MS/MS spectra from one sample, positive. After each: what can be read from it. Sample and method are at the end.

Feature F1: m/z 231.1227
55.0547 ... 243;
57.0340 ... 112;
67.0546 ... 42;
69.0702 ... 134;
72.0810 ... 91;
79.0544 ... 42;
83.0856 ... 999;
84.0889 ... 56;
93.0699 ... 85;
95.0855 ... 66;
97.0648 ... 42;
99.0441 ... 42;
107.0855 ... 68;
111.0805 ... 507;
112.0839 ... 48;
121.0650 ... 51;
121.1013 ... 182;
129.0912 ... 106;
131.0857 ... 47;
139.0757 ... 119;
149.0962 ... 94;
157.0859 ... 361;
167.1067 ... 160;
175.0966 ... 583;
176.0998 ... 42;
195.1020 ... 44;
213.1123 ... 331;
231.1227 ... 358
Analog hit: Suberyl glycine | O=C(O)CCCCCCC(=O)NCC(=O)O | [M+H]+ | delta -0.9952 | +CH -N. 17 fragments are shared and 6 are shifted. Likely C11H18O5, observed as [M+H]+. The scaffold is a hypothesis. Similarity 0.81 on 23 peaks. Eluted at 2.6 min.
Peak assignments: m/z 231.1227 C11H19O5+ precursor | m/z 213.1123 C11H17O4+ | m/z 195.1020 C11H15O3+ | m/z 175.0966 C8H15O4+ | m/z 167.1067 C10H15O2+ | m/z 157.0859 C8H13O3+ | m/z 149.0962 C10H13O+ | m/z 139.0757 C8H11O2+ | m/z 129.0912 C7H13O2+ | m/z 121.0650 C8H9O+ | m/z 111.0805 C7H11O+ | m/z 97.0648 C6H9O+ | m/z 95.0855 C7H11+ | m/z 93.0699 C7H9+ | m/z 83.0856 C6H11+ | m/z 79.0544 C6H7+ | m/z 69.0702 C5H9+ | m/z 67.0546 C5H7+ | m/z 55.0547 C4H7+

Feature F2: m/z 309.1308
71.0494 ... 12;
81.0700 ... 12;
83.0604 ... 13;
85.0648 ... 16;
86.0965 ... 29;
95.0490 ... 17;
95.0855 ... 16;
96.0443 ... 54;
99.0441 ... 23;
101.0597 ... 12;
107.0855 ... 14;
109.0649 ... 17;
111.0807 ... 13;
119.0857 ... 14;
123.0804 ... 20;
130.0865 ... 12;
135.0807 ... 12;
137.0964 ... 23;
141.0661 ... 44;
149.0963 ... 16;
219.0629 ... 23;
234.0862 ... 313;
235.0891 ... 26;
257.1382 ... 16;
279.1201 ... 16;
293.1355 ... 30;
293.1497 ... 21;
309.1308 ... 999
Likely formula C14H22O6 ([M+Na]+, ion C14H22NaO6+). Likely class: Benzene and substituted derivatives. Eluted at 2.6 min.
Peak assignments: m/z 309.1308 C14H22NaO6+ precursor | m/z 279.1201 C13H20NaO5+ | m/z 257.1382 C13H21O5+ | m/z 234.0862 C11H15NaO4+• | m/z 219.0629 C10H12NaO4+ | m/z 149.0963 C10H13O+ | m/z 137.0964 C9H13O+ | m/z 123.0804 C8H11O+ | m/z 119.0857 C9H11+ | m/z 111.0807 C7H11O+ | m/z 109.0649 C7H9O+ | m/z 107.0855 C8H11+ | m/z 99.0441 C5H7O2+ | m/z 95.0855 C7H11+ | m/z 95.0490 C6H7O+ | m/z 85.0648 C5H9O+
Structure candidates for C14H22O6 [M+Na]+, most likely first: COc1cc(CCCO)cc(OC)c1OC(CO)CO: 0.33 | none of these: 0.67

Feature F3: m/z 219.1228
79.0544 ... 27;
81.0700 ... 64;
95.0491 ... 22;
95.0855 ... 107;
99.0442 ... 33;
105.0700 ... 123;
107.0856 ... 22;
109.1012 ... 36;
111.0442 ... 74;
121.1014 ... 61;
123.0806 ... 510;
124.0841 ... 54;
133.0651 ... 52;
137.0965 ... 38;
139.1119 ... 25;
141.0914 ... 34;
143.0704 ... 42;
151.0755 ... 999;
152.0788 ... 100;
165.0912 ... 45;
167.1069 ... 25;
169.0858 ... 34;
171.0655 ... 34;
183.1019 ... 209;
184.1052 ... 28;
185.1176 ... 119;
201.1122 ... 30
Likely formula C10H18O5 ([M+H]+, ion C10H19O5+). Likely class: Hydroxy acids and derivatives. Eluted at 2.6 min.
Peak assignments: m/z 183.1019 C10H15O3+ | m/z 165.0912 C10H13O2+ | m/z 151.0755 C9H11O2+ | m/z 143.0704 C7H11O3+ | m/z 133.0651 C9H9O+ | m/z 123.0806 C8H11O+ | m/z 121.1014 C9H13+ | m/z 111.0442 C6H7O2+ | m/z 105.0700 C8H9+ | m/z 95.0855 C7H11+ | m/z 81.0700 C6H9+

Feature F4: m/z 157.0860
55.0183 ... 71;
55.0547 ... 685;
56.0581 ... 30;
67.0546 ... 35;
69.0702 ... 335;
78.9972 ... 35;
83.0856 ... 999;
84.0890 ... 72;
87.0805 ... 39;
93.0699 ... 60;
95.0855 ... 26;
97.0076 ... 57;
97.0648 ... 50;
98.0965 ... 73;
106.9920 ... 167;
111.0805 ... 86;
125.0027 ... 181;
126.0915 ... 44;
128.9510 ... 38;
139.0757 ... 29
The ion is C8H13O3+. Eluted at 2.6 min.
Peak assignments: m/z 111.0805 C7H11O+ | m/z 97.0648 C6H9O+ | m/z 93.0699 C7H9+ | m/z 83.0856 C6H11+ | m/z 69.0702 C5H9+ | m/z 55.0547 C4H7+ | m/z 55.0183 C3H3O+

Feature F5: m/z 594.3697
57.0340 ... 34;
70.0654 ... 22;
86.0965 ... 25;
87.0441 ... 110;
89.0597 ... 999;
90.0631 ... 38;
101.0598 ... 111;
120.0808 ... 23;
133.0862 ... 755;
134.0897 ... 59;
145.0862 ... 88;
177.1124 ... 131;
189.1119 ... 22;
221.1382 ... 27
Likely formula C25H52O14 ([M+NH4]+, ion C25H56NO14+). Likely class: Glycerolipids. Eluted at 2.7 min.
Peak assignments: m/z 177.1124 C8H17O4+ | m/z 145.0862 C7H13O3+ | m/z 133.0862 C6H13O3+ | m/z 101.0598 C5H9O2+ | m/z 89.0597 C4H9O2+ | m/z 87.0441 C4H7O2+
Structure candidates for C25H52O14 [M+NH4]+, most likely first: OCCOCCOCCOCCOCCOCCOCC(O)COCCOCCOCCOCCOCCO (in silico): 0.07 | OCCOCCOCCOCCOCCOCCOCCOCCOCCOCCOCCOCC(O)CO (in silico): 0.05 | COC(O)COCCOCCOCCOCCOCCOCCOCCOCCOCCOCCOCCO: 0.04 | OCCOCCOCCOCCOCCOCCOCCOCC(O)COCCOCCOCCOCCO (in silico): 0.03 | none of these: 0.81

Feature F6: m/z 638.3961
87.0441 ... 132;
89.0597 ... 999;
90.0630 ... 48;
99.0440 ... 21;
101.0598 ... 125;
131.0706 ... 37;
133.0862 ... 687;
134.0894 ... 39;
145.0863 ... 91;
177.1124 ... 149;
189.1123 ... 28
Likely formula C27H56O15 ([M+NH4]+, ion C27H60NO15+). Likely class: Glycerolipids. Eluted at 2.7 min.
Peak assignments: m/z 177.1124 C8H17O4+ | m/z 145.0863 C7H13O3+ | m/z 133.0862 C6H13O3+ | m/z 101.0598 C5H9O2+ | m/z 89.0597 C4H9O2+ | m/z 87.0441 C4H7O2+
Structure candidates for C27H56O15 [M+NH4]+, most likely first: OCCOCCOCCOCCOCCOCCOCCOCCOCCOCCOCCOCOCCOCCO: 0.11 | OCCOCCOCCOCCOCCOCCOCC(O)COCCOCCOCCOCCOCCOCCO (in silico): 0.10 | none of these: 0.79

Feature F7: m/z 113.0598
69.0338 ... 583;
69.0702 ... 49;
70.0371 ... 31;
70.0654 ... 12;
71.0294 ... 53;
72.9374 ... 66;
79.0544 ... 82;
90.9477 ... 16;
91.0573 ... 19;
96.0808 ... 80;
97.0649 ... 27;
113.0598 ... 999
The ion is C6H9O2+. Eluted at 2.8 min.
Peak assignments: m/z 113.0598 C6H9O2+ precursor | m/z 69.0702 C5H9+ | m/z 69.0338 C4H5O+
Structure candidates for C6H10O3 [M+H-H2O]+, most likely first: (Hydroxyethyl)methacrylate, C=C(C)C(=O)OCCO: 0.41 | none of these: 0.59

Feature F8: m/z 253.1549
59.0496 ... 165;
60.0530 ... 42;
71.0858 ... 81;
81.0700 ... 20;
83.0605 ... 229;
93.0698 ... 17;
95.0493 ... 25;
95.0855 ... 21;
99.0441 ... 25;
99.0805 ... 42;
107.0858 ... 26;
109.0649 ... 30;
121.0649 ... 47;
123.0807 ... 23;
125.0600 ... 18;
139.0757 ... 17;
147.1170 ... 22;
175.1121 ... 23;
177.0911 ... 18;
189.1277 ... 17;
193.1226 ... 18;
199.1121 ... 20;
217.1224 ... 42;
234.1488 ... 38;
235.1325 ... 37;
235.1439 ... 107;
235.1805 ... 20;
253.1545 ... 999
Tentative composition C13H21N2O3+. Eluted at 2.8 min.
Peak assignments: m/z 253.1545 C13H21N2O3+ precursor | m/z 235.1439 C13H19N2O2+ | m/z 193.1226 C12H17O2+ | m/z 177.0911 C11H13O2+ | m/z 175.1121 C12H15O+ | m/z 147.1170 C11H15+ | m/z 139.0757 C8H11O2+ | m/z 125.0600 C7H9O2+ | m/z 123.0807 C8H11O+ | m/z 121.0649 C8H9O+ | m/z 109.0649 C7H9O+ | m/z 107.0858 C8H11+ | m/z 99.0805 C6H11O+ | m/z 99.0441 C5H7O2+ | m/z 95.0855 C7H11+ | m/z 95.0493 C6H7O+ | m/z 93.0698 C7H9+ | m/z 83.0605 C4H7N2+ | m/z 81.0700 C6H9+ | m/z 71.0858 C5H11+ | m/z 59.0496 C3H7O+

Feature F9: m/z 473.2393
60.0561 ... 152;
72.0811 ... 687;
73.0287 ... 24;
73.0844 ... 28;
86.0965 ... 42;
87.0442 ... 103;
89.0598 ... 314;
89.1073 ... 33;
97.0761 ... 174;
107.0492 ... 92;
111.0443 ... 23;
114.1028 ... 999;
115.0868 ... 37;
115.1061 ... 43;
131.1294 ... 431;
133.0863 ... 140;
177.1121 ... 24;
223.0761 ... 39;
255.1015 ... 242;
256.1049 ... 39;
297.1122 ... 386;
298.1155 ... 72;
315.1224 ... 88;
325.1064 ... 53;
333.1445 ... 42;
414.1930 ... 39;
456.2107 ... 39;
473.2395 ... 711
Likely formula C24H32N4O6 ([M+H]+, ion C24H33N4O6+). Eluted at 2.9 min.
Peak assignments: m/z 473.2395 C24H33N4O6+ precursor | m/z 333.1445 C17H21N2O5+ | m/z 315.1224 C18H19O5+ | m/z 297.1122 C18H17O4+ | m/z 255.1015 C16H15O3+ | m/z 131.1294 C5H15N4+ | m/z 114.1028 C5H12N3+ | m/z 107.0492 C7H7O+ | m/z 97.0761 C5H9N2+ | m/z 87.0442 C4H7O2+ | m/z 86.0965 C5H12N+ | m/z 72.0811 C4H10N+

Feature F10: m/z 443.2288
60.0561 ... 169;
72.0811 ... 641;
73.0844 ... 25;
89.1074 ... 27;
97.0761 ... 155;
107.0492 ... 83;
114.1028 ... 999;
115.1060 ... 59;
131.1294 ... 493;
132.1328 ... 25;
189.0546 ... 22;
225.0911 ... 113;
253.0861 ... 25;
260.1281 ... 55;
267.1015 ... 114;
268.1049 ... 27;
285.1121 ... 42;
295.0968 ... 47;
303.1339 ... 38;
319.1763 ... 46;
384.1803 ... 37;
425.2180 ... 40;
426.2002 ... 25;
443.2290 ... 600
Likely formula C23H30N4O5 ([M+H]+, ion C23H31N4O5+). Eluted at 2.9 min.
Peak assignments: m/z 443.2290 C23H31N4O5+ precursor | m/z 425.2180 C23H29N4O4+ | m/z 319.1763 C16H23N4O3+ | m/z 295.0968 C18H15O4+ | m/z 285.1121 C17H17O4+ | m/z 267.1015 C17H15O3+ | m/z 260.1281 C15H18NO3+ | m/z 225.0911 C15H13O2+ | m/z 131.1294 C5H15N4+ | m/z 114.1028 C5H12N3+ | m/z 107.0492 C7H7O+ | m/z 97.0761 C5H9N2+ | m/z 72.0811 C4H10N+

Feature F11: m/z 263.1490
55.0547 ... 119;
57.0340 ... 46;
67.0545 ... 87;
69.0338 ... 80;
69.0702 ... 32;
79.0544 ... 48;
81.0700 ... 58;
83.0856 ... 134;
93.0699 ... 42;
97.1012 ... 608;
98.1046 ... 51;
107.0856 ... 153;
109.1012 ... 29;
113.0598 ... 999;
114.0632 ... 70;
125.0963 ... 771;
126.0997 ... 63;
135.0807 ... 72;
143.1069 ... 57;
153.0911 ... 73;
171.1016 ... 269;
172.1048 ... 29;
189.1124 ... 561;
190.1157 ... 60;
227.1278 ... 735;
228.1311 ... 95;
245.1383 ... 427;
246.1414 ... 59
Likely formula C12H22O6 ([M+H]+, ion C12H23O6+). Eluted at 3.0 min.
Peak assignments: m/z 245.1383 C12H21O5+ | m/z 227.1278 C12H19O4+ | m/z 189.1124 C9H17O4+ | m/z 171.1016 C9H15O3+ | m/z 153.0911 C9H13O2+ | m/z 143.1069 C8H15O2+ | m/z 135.0807 C9H11O+ | m/z 125.0963 C8H13O+ | m/z 113.0598 C6H9O2+ | m/z 107.0856 C8H11+ | m/z 97.1012 C7H13+ | m/z 93.0699 C7H9+ | m/z 83.0856 C6H11+ | m/z 81.0700 C6H9+ | m/z 79.0544 C6H7+ | m/z 69.0338 C4H5O+ | m/z 67.0545 C5H7+ | m/z 57.0340 C3H5O+ | m/z 55.0547 C4H7+

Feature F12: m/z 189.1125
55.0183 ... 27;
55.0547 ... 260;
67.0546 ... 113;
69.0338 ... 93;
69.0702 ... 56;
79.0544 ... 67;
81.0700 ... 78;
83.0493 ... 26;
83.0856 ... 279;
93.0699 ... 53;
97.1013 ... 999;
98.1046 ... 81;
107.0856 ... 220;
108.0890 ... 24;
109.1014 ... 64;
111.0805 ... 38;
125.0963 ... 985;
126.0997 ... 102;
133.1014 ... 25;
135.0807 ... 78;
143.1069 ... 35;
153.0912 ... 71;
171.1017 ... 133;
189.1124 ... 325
The ion is C9H17O4+. Likely class: Fatty Acyls. May be an in-source fragment. Eluted at 3.1 min.
Peak assignments: m/z 189.1124 C9H17O4+ precursor | m/z 171.1017 C9H15O3+ | m/z 153.0912 C9H13O2+ | m/z 135.0807 C9H11O+ | m/z 125.0963 C8H13O+ | m/z 109.1014 C8H13+ | m/z 107.0856 C8H11+ | m/z 97.1013 C7H13+ | m/z 93.0699 C7H9+ | m/z 83.0856 C6H11+ | m/z 81.0700 C6H9+ | m/z 79.0544 C6H7+ | m/z 69.0702 C5H9+ | m/z 69.0338 C4H5O+ | m/z 67.0546 C5H7+ | m/z 55.0547 C4H7+

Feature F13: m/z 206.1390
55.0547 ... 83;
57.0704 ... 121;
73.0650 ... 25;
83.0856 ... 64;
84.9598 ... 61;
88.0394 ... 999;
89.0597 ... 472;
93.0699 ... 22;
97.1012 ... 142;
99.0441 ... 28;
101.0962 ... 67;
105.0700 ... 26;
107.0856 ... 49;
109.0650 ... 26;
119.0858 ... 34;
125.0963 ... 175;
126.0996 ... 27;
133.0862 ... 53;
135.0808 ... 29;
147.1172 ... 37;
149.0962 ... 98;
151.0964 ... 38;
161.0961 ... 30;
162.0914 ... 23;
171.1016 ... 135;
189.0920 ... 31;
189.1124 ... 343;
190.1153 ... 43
The ion is C9H20NO4+. Eluted at 3.1 min.
Peak assignments: m/z 189.1124 C9H17O4+ | m/z 171.1016 C9H15O3+ | m/z 133.0862 C6H13O3+ | m/z 125.0963 C8H13O+ | m/z 107.0856 C8H11+ | m/z 101.0962 C6H13O+ | m/z 97.1012 C7H13+ | m/z 89.0597 C4H9O2+ | m/z 88.0394 C3H6NO2+ | m/z 83.0856 C6H11+ | m/z 57.0704 C4H9+ | m/z 55.0547 C4H7+

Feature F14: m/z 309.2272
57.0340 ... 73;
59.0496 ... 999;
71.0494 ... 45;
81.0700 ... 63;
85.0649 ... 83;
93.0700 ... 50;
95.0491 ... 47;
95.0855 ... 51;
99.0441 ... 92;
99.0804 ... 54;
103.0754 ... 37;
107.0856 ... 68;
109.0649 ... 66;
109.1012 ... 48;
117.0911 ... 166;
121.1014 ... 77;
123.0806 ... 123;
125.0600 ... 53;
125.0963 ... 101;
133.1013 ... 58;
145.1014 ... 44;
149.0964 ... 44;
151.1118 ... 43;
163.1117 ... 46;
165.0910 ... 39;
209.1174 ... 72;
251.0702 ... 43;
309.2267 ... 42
Likely formula C15H32O6 ([M+H]+, ion C15H33O6+). Likely class: Organooxygen compounds. Eluted at 3.1 min.
Peak assignments: m/z 309.2267 C15H33O6+ precursor | m/z 163.1117 C11H15O+ | m/z 151.1118 C10H15O+ | m/z 149.0964 C10H13O+ | m/z 145.1014 C11H13+ | m/z 133.1013 C10H13+ | m/z 125.0963 C8H13O+ | m/z 125.0600 C7H9O2+ | m/z 123.0806 C8H11O+ | m/z 121.1014 C9H13+ | m/z 117.0911 C6H13O2+ | m/z 109.1012 C8H13+ | m/z 109.0649 C7H9O+ | m/z 107.0856 C8H11+ | m/z 99.0804 C6H11O+ | m/z 99.0441 C5H7O2+ | m/z 95.0855 C7H11+ | m/z 95.0491 C6H7O+ | m/z 93.0700 C7H9+ | m/z 85.0649 C5H9O+ | m/z 81.0700 C6H9+ | m/z 71.0494 C4H7O+ | m/z 59.0496 C3H7O+ | m/z 57.0340 C3H5O+
Structure candidates for C15H32O6 [M+H]+, most likely first: PPG (5), CC(O)COC(C)COC(C)COC(C)COC(C)CO: 0.22 | none of these: 0.78

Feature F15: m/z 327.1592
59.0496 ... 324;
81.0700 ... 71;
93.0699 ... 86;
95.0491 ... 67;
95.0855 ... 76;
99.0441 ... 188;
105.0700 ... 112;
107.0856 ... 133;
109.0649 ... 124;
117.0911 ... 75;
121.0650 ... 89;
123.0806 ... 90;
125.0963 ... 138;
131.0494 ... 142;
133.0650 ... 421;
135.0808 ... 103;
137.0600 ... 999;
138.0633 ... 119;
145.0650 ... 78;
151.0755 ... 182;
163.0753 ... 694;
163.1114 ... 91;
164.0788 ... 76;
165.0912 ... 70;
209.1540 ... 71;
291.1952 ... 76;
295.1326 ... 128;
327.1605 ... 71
The ion is C20H23O4+. Eluted at 3.2 min.
Peak assignments: m/z 327.1605 C20H23O4+ precursor | m/z 295.1326 C19H19O3+ | m/z 165.0912 C10H13O2+ | m/z 163.1114 C11H15O+ | m/z 163.0753 C10H11O2+ | m/z 151.0755 C9H11O2+ | m/z 145.0650 C10H9O+ | m/z 137.0600 C8H9O2+ | m/z 135.0808 C9H11O+ | m/z 133.0650 C9H9O+ | m/z 131.0494 C9H7O+ | m/z 125.0963 C8H13O+ | m/z 123.0806 C8H11O+ | m/z 121.0650 C8H9O+ | m/z 117.0911 C6H13O2+ | m/z 109.0649 C7H9O+ | m/z 107.0856 C8H11+ | m/z 105.0700 C8H9+ | m/z 99.0441 C5H7O2+ | m/z 95.0855 C7H11+ | m/z 95.0491 C6H7O+ | m/z 93.0699 C7H9+ | m/z 81.0700 C6H9+ | m/z 59.0496 C3H7O+

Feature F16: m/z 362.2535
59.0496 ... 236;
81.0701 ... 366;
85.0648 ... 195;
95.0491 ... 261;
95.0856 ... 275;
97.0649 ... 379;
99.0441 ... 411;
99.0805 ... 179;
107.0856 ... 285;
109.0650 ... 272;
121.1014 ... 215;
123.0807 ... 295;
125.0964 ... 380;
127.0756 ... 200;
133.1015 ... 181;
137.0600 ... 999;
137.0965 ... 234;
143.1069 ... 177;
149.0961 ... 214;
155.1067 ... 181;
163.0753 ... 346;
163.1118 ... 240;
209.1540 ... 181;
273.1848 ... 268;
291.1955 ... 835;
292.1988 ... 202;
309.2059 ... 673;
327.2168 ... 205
Likely formula C18H32O6 ([M+NH4]+, ion C18H36NO6+). Eluted at 3.2 min.
Peak assignments: m/z 327.2168 C18H31O5+ | m/z 309.2059 C18H29O4+ | m/z 291.1955 C18H27O3+ | m/z 273.1848 C18H25O2+ | m/z 163.1118 C11H15O+ | m/z 163.0753 C10H11O2+ | m/z 155.1067 C9H15O2+ | m/z 149.0961 C10H13O+ | m/z 143.1069 C8H15O2+ | m/z 137.0965 C9H13O+ | m/z 137.0600 C8H9O2+ | m/z 133.1015 C10H13+ | m/z 127.0756 C7H11O2+ | m/z 125.0964 C8H13O+ | m/z 123.0807 C8H11O+ | m/z 121.1014 C9H13+ | m/z 109.0650 C7H9O+ | m/z 107.0856 C8H11+ | m/z 99.0805 C6H11O+ | m/z 99.0441 C5H7O2+ | m/z 97.0649 C6H9O+ | m/z 95.0856 C7H11+ | m/z 95.0491 C6H7O+ | m/z 85.0648 C5H9O+ | m/z 81.0701 C6H9+ | m/z 59.0496 C3H7O+
Structure candidates for C18H32O6 [M+NH4]+, most likely first: delta14-9-PhytoF, CCC(O)C=CC(O)C1CC(O)C(CCCCCCCC(=O)O)O1: 0.10 | delta14-10-PhytoF, CCC(O)C=CC1OC(C(O)CCCCCCCC(=O)O)CC1O: 0.09 | none of these: 0.81

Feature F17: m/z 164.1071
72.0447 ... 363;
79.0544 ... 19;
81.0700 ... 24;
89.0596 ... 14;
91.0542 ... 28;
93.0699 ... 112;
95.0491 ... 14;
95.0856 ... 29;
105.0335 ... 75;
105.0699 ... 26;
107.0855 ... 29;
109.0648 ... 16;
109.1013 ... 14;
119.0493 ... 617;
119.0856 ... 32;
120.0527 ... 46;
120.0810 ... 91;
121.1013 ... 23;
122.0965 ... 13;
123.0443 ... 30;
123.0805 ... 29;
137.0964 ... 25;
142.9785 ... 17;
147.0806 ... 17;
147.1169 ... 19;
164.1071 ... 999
Likely formula C10H13NO ([M+H]+, ion C10H14NO+). Eluted at 3.2 min.
Peak assignments: m/z 164.1071 C10H14NO+ precursor | m/z 137.0964 C9H13O+ | m/z 123.0805 C8H11O+ | m/z 120.0810 C8H10N+ | m/z 119.0856 C9H11+ | m/z 119.0493 C8H7O+ | m/z 107.0855 C8H11+ | m/z 105.0699 C8H9+ | m/z 105.0335 C7H5O+ | m/z 95.0856 C7H11+ | m/z 93.0699 C7H9+ | m/z 91.0542 C7H7+ | m/z 72.0447 C3H6NO+

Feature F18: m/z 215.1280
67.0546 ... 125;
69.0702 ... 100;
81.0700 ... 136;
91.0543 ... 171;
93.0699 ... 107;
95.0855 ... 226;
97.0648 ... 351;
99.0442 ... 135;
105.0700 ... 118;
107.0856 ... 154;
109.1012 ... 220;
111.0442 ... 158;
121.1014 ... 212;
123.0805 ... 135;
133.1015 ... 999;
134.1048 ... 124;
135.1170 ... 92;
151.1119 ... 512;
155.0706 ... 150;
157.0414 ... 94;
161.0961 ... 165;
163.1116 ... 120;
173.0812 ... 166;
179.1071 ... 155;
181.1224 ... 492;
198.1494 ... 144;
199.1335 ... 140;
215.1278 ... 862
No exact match. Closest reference: Dodecanedioic acid, O=C(O)CCCCCCCCCCC(=O)O ([M+H]+ 231.1591), shifted by -16.0313 (-CH4). 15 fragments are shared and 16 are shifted. Formula C11H18O4, [M+H]+. The formula is firmer than the structure. Eluted at 3.3 min.
Peak assignments: m/z 215.1278 C11H19O4+ precursor | m/z 179.1071 C11H15O2+ | m/z 161.0961 C11H13O+ | m/z 151.1119 C10H15O+ | m/z 135.1170 C10H15+ | m/z 133.1015 C10H13+ | m/z 121.1014 C9H13+ | m/z 109.1012 C8H13+ | m/z 107.0856 C8H11+ | m/z 105.0700 C8H9+ | m/z 99.0442 C5H7O2+ | m/z 97.0648 C6H9O+ | m/z 95.0855 C7H11+ | m/z 93.0699 C7H9+ | m/z 91.0543 C7H7+ | m/z 81.0700 C6H9+ | m/z 69.0702 C5H9+ | m/z 67.0546 C5H7+

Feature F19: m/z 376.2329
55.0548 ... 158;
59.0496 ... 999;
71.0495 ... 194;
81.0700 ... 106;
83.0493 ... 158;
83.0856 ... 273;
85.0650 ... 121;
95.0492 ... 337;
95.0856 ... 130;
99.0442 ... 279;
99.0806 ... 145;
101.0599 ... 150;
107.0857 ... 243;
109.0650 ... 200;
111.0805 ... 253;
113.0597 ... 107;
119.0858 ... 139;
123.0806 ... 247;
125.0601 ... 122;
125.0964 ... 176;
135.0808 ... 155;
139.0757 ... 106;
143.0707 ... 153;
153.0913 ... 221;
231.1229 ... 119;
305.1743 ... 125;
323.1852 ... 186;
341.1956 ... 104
The ion is C18H34NO7+. Eluted at 3.4 min.
Peak assignments: m/z 341.1956 C18H29O6+ | m/z 323.1852 C18H27O5+ | m/z 305.1743 C18H25O4+ | m/z 231.1229 C11H19O5+ | m/z 153.0913 C9H13O2+ | m/z 143.0707 C7H11O3+ | m/z 139.0757 C8H11O2+ | m/z 135.0808 C9H11O+ | m/z 125.0964 C8H13O+ | m/z 125.0601 C7H9O2+ | m/z 123.0806 C8H11O+ | m/z 119.0858 C9H11+ | m/z 113.0597 C6H9O2+ | m/z 111.0805 C7H11O+ | m/z 109.0650 C7H9O+ | m/z 107.0857 C8H11+ | m/z 101.0599 C5H9O2+ | m/z 99.0806 C6H11O+ | m/z 99.0442 C5H7O2+ | m/z 95.0856 C7H11+ | m/z 95.0492 C6H7O+ | m/z 85.0650 C5H9O+ | m/z 83.0856 C6H11+ | m/z 83.0493 C5H7O+ | m/z 81.0700 C6H9+ | m/z 71.0495 C4H7O+ | m/z 59.0496 C3H7O+ | m/z 55.0548 C4H7+

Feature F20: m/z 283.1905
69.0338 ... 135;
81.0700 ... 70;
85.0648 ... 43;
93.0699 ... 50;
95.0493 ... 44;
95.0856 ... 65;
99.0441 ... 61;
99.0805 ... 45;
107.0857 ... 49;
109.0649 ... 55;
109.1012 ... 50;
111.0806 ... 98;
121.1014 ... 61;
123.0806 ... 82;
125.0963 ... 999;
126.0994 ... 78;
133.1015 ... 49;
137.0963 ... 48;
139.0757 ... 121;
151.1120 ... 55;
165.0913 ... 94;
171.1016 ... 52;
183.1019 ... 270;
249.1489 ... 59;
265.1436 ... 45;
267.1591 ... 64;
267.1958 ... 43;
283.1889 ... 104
Likely formula C16H26O4 ([M+H]+, ion C16H27O4+). Eluted at 3.5 min.
Peak assignments: m/z 283.1889 C16H27O4+ precursor | m/z 267.1591 C15H23O4+ | m/z 249.1489 C15H21O3+ | m/z 183.1019 C10H15O3+ | m/z 171.1016 C9H15O3+ | m/z 165.0913 C10H13O2+ | m/z 151.1120 C10H15O+ | m/z 139.0757 C8H11O2+ | m/z 137.0963 C9H13O+ | m/z 133.1015 C10H13+ | m/z 125.0963 C8H13O+ | m/z 123.0806 C8H11O+ | m/z 121.1014 C9H13+ | m/z 111.0806 C7H11O+ | m/z 109.1012 C8H13+ | m/z 109.0649 C7H9O+ | m/z 107.0857 C8H11+ | m/z 99.0805 C6H11O+ | m/z 99.0441 C5H7O2+ | m/z 95.0856 C7H11+ | m/z 95.0493 C6H7O+ | m/z 93.0699 C7H9+ | m/z 85.0648 C5H9O+ | m/z 81.0700 C6H9+ | m/z 69.0338 C4H5O+

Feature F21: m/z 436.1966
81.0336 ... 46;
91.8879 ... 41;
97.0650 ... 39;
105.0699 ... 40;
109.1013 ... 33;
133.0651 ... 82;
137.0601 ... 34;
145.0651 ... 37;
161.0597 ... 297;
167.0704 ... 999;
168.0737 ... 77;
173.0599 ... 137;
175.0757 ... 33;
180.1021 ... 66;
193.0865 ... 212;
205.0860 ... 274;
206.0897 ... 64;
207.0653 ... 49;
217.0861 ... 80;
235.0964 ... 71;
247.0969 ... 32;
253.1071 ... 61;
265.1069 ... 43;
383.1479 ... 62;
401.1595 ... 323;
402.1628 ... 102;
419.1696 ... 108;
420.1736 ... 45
Likely formula C22H26O8 ([M+NH4]+, ion C22H30NO8+). Likely class: Furanoid lignans. Eluted at 3.6 min.
Peak assignments: m/z 419.1696 C22H27O8+ | m/z 401.1595 C22H25O7+ | m/z 383.1479 C22H23O6+ | m/z 265.1069 C14H17O5+ | m/z 253.1071 C13H17O5+ | m/z 235.0964 C13H15O4+ | m/z 217.0861 C13H13O3+ | m/z 207.0653 C11H11O4+ | m/z 205.0860 C12H13O3+ | m/z 193.0865 C11H13O3+ | m/z 180.1021 C10H14NO2+ | m/z 173.0599 C11H9O2+ | m/z 167.0704 C9H11O3+ | m/z 161.0597 C10H9O2+ | m/z 133.0651 C9H9O+ | m/z 105.0699 C8H9+ | m/z 81.0336 C5H5O+
Structure candidates for C22H26O8 [M+NH4]+, most likely first: 3,4-bis[(4-hydroxy-3,5-dimethoxyphenyl)methyl]oxolan-2-one, COc1cc(CC2COC(=O)C2Cc2cc(OC)c(O)c(OC)c2)cc(OC)c1O (in silico): 0.15 | none of these: 0.85

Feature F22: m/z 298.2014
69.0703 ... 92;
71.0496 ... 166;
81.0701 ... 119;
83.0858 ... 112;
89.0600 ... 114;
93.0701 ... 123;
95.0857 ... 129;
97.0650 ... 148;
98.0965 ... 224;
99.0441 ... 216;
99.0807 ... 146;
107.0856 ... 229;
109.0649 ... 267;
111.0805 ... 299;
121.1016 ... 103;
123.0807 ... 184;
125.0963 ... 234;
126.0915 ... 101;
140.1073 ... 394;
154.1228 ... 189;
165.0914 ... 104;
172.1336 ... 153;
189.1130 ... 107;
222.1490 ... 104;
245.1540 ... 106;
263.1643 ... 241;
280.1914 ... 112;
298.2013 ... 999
The ion is C16H28NO4+. Eluted at 3.6 min.
Peak assignments: m/z 298.2013 C16H28NO4+ precursor | m/z 280.1914 C16H26NO3+ | m/z 263.1643 C16H23O3+ | m/z 245.1540 C16H21O2+ | m/z 222.1490 C13H20NO2+ | m/z 189.1130 C9H17O4+ | m/z 172.1336 C9H18NO2+ | m/z 165.0914 C10H13O2+ | m/z 154.1228 C9H16NO+ | m/z 125.0963 C8H13O+ | m/z 123.0807 C8H11O+ | m/z 121.1016 C9H13+ | m/z 111.0805 C7H11O+ | m/z 109.0649 C7H9O+ | m/z 107.0856 C8H11+ | m/z 99.0807 C6H11O+ | m/z 99.0441 C5H7O2+ | m/z 97.0650 C6H9O+ | m/z 95.0857 C7H11+ | m/z 93.0701 C7H9+ | m/z 83.0858 C6H11+ | m/z 81.0701 C6H9+ | m/z 71.0496 C4H7O+ | m/z 69.0703 C5H9+

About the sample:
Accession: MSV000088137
